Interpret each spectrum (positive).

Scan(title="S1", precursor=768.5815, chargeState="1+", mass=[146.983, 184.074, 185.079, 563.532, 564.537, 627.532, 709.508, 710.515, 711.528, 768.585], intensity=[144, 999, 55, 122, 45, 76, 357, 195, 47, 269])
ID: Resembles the [M+Na]+ spectrum of PC 36:1 (m/z 810.5983); the precursor differs by -C2H2O. Likely C42H84NO7P, observed as [M+Na]+. The scaffold is a hypothesis. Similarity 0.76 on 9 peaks. Observed at 11.6 min.
Fragment ions: 768.585: precursor; 710.515: C38H74NNaO7P+; 146.983: C2H5NaO4P+

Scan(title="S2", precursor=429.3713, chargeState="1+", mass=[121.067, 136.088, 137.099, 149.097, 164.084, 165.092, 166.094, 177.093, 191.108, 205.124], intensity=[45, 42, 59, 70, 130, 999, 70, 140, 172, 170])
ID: Ion formula C29H49O2+; adduct and structure open. (p = 0.98). Observed at 11.8 min.
Fragment ions: 205.124: C13H17O2+; 191.108: C12H15O2+; 177.093: C11H13O2+; 165.092: C10H13O2+; 149.097: C10H13O+; 121.067: C8H9O+

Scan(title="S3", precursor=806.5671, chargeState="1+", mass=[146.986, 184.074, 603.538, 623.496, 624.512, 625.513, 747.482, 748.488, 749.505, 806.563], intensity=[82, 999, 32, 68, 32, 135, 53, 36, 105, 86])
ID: Likely formula C46H80NO8P ([M+H]+, ion C46H81NO8P+). Class: Glycerophospholipids. (p = 0.90). Observed at 11.8 min.
Fragment ions: 146.986: C4H4O4P+

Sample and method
Source: Homo sapiens
Mass spectrometer: maXis
Sample metadata: method: Bruker maXis Impact II, C18 reversed-phase LC-MS/MS; clinical group: cystic fibrosis; material: sputum; extract: ethyl acetate and methanol
Dataset: Longitudinal CF Sputum Samples
Keywords: Cystic Fibrosis
MassIVE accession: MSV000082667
